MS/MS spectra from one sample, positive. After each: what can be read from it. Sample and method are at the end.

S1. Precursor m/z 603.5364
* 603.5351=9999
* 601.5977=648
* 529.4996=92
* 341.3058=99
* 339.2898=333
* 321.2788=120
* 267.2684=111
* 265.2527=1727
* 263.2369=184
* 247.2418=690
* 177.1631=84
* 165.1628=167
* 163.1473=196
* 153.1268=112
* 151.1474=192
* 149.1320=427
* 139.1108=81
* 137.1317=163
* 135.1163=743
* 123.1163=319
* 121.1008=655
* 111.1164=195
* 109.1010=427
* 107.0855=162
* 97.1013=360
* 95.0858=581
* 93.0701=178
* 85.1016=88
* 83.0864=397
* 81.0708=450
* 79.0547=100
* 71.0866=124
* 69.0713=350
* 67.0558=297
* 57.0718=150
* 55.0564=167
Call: C39H71O4+; most likely C39H72O5 as [M+H-H2O]+. No structure assigned. Retention 637 s.
Annotated peaks: m/z 79.0547 C6H7+; m/z 85.1016 C6H13+; m/z 93.0701 C7H9+; m/z 95.0858 C7H11+; m/z 97.1013 C7H13+; m/z 107.0855 C8H11+; m/z 109.1010 C8H13+; m/z 111.1164 C8H15+; m/z 121.1008 C9H13+; m/z 123.1163 C9H15+; m/z 135.1163 C10H15+; m/z 137.1317 C10H17+; m/z 139.1108 C9H15O+; m/z 149.1320 C11H17+; m/z 151.1474 C11H19+; m/z 153.1268 C10H17O+; m/z 163.1473 C12H19+; m/z 165.1628 C12H21+; m/z 177.1631 C13H21+; m/z 247.2418 C18H31+; m/z 263.2369 C18H31O+; m/z 265.2527 C18H33O+; m/z 267.2684 C18H35O+; m/z 321.2788 C21H37O2+; m/z 339.2898 C21H39O3+; m/z 341.3058 C21H41O3+; m/z 529.4996 C36H65O2+ (C3H6O2 lost); m/z 603.5351 precursor

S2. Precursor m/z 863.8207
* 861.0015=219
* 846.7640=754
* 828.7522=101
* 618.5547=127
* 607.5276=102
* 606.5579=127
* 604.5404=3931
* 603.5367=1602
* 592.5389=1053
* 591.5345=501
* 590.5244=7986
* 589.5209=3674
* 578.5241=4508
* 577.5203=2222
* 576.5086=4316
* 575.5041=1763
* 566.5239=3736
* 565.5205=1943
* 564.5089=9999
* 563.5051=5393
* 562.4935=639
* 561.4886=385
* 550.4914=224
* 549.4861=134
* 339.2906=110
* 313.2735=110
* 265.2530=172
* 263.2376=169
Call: Formula only (level 4): C54H103NO5, [M+NH4]+. Retention 630 s.
Annotated peaks: m/z 563.5051 C36H67O4+; m/z 565.5205 C36H69O4+; m/z 576.5086 C37H68O4+•; m/z 577.5203 C37H69O4+; m/z 590.5244 C38H70O4+•; m/z 591.5345 C38H71O4+; m/z 604.5404 C39H72O4+•

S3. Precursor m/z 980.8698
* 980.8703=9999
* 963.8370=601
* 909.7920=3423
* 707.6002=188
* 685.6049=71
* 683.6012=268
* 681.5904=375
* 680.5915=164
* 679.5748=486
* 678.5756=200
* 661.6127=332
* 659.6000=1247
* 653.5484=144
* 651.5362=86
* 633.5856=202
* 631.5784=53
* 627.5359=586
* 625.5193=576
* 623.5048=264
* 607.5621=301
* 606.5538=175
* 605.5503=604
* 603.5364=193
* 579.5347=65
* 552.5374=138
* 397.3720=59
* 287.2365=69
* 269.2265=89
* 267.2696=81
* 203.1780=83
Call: Level 4: C63H114NO6+. Retention 652 s.
Annotated peaks: m/z 552.5374 C35H70NO3+; m/z 605.5503 C39H73O4+; m/z 607.5621 C39H75O4+; m/z 623.5048 C41H67O4+; m/z 625.5193 C41H69O4+; m/z 627.5359 C41H71O4+; m/z 653.5484 C43H73O4+; m/z 661.6127 C43H81O4+; m/z 679.5748 C41H77NO6+•; m/z 707.6002 C47H79O4+; m/z 909.7920 C59H105O6+ (C4H9N lost); m/z 963.8370 C63H111O6+ (NH3 lost); m/z 980.8703 precursor

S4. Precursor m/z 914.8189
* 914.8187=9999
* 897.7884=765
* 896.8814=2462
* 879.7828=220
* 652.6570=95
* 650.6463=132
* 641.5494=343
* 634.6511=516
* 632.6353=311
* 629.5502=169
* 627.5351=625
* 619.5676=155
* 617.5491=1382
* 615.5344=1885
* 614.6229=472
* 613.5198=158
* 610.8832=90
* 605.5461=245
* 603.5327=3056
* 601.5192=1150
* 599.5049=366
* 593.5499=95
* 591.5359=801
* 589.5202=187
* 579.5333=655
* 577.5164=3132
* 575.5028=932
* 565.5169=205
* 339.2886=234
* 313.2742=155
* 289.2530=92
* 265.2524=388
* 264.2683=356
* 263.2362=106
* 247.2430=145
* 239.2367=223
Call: Level 3: TG 55:4 | C58H104O6 | [M+NH4]+. Only the total of carbons and double bonds is known. Retention 636 s.
Annotated peaks: m/z 239.2367 C16H31O+; m/z 247.2430 C18H31+; m/z 264.2683 C18H34N+; m/z 265.2524 C18H33O+; m/z 313.2742 C19H37O3+; m/z 339.2886 C21H39O3+; m/z 565.5169 C36H69O4+; m/z 575.5028 C37H67O4+; m/z 577.5164 C37H69O4+; m/z 579.5333 C37H71O4+; m/z 589.5202 C38H69O4+; m/z 591.5359 C38H71O4+; m/z 599.5049 C39H67O4+; m/z 601.5192 C39H69O4+; m/z 603.5327 C39H71O4+; m/z 605.5461 C39H73O4+; m/z 613.5198 C40H69O4+; m/z 614.6229 C42H80NO+; m/z 615.5344 C40H71O4+; m/z 617.5491 C40H73O4+; m/z 619.5676 C40H75O4+; m/z 627.5351 C41H71O4+; m/z 629.5502 C41H73O4+; m/z 632.6353 C42H82NO2+; m/z 634.6511 C42H84NO2+; m/z 641.5494 C42H73O4+; m/z 650.6463 C42H84NO3+; m/z 879.7828 C58H103O5+ (H2O + NH3 lost); m/z 897.7884 C58H105O6+ (NH3 lost); m/z 914.8187 precursor

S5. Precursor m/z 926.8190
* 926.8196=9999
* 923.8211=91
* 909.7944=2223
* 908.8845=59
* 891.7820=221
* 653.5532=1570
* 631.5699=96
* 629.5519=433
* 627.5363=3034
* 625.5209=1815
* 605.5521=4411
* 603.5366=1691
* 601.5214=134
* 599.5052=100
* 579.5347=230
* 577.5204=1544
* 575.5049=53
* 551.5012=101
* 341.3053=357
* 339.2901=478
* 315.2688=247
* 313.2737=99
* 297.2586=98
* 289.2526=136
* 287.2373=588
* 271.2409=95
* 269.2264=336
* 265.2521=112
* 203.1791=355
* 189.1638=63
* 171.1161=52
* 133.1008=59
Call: Ion formula C59H108NO6+; adduct and structure open. Retention 634 s.
Annotated peaks: m/z 203.1791 C15H23+; m/z 269.2264 C20H29+; m/z 287.2373 C20H31O+; m/z 315.2688 C22H35O+; m/z 339.2901 C21H39O3+; m/z 341.3053 C21H41O3+; m/z 577.5204 C37H69O4+; m/z 579.5347 C37H71O4+; m/z 603.5366 C39H71O4+; m/z 625.5209 C41H69O4+; m/z 627.5363 C41H71O4+; m/z 629.5519 C41H73O4+; m/z 653.5532 C43H73O4+; m/z 891.7820 C59H103O5+ (H2O + NH3 lost); m/z 909.7944 C59H105O6+ (NH3 lost); m/z 926.8196 precursor

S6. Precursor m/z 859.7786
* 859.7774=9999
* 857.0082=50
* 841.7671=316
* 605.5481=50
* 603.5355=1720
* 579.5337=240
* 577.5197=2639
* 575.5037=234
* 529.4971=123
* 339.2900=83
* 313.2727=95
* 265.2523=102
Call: C55H103O6+; most likely C55H102O6 as [M+H]+. No structure assigned. Retention 637 s.
Annotated peaks: m/z 529.4971 C36H65O2+; m/z 575.5037 C37H67O4+; m/z 577.5197 C37H69O4+; m/z 579.5337 C37H71O4+; m/z 603.5355 C39H71O4+; m/z 841.7671 C55H101O5+ (H2O lost); m/z 859.7774 precursor

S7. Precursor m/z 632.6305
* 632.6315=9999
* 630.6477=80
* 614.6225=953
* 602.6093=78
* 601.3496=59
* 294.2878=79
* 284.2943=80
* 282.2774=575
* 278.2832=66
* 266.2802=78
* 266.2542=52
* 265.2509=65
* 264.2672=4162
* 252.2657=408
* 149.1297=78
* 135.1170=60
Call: C42H82NO2+; most likely C42H83NO3 as [M+H-H2O]+. No structure assigned. Likely class: Sphingolipids. Retention 635 s.
Annotated peaks: m/z 264.2672 C18H34N+; m/z 282.2774 C18H36NO+; m/z 614.6225 C42H80NO+ (H2O lost); m/z 632.6315 precursor

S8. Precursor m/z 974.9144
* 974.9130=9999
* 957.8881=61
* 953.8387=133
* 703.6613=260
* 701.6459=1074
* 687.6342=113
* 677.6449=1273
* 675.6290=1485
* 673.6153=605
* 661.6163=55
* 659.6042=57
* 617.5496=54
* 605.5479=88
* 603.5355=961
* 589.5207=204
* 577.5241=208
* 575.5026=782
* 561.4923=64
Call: Level 3: TG 59:2 | C62H116O6 | [M+NH4]+. Retention 687 s.
Annotated peaks: m/z 575.5026 C37H67O4+; m/z 589.5207 C38H69O4+; m/z 603.5355 C39H71O4+; m/z 605.5479 C39H73O4+; m/z 673.6153 C44H81O4+; m/z 675.6290 C44H83O4+; m/z 677.6449 C44H85O4+; m/z 701.6459 C46H85O4+; m/z 703.6613 C46H87O4+; m/z 957.8881 C62H117O6+ (NH3 lost); m/z 974.9130 precursor

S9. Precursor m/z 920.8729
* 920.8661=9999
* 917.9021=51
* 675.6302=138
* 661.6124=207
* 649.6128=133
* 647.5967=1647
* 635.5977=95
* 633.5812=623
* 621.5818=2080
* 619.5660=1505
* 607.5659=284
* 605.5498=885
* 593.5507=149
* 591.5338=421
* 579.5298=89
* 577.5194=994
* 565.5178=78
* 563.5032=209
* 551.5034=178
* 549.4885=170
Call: C58H114NO6+; most likely C58H110O6 as [M+NH4]+. No structure assigned. Retention 666 s.
Annotated peaks: m/z 549.4885 C35H65O4+; m/z 551.5034 C35H67O4+; m/z 563.5032 C36H67O4+; m/z 577.5194 C37H69O4+; m/z 591.5338 C38H71O4+; m/z 593.5507 C38H73O4+; m/z 605.5498 C39H73O4+; m/z 607.5659 C39H75O4+; m/z 619.5660 C40H75O4+; m/z 621.5818 C40H77O4+; m/z 633.5812 C41H77O4+; m/z 635.5977 C41H79O4+; m/z 647.5967 C42H79O4+; m/z 649.6128 C42H81O4+; m/z 661.6124 C43H81O4+; m/z 675.6302 C44H83O4+; m/z 920.8661 precursor

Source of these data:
Study design: Pregnant sheep were exposed to three doses of bisphenol A (BPA) during gestation, and plasma lipid profiles were compared with untreated controls. The aim is to test whether gestational BPA exposure alters circulating free fatty acids and causes dyslipidemia.
Run type: pooled QC
Title: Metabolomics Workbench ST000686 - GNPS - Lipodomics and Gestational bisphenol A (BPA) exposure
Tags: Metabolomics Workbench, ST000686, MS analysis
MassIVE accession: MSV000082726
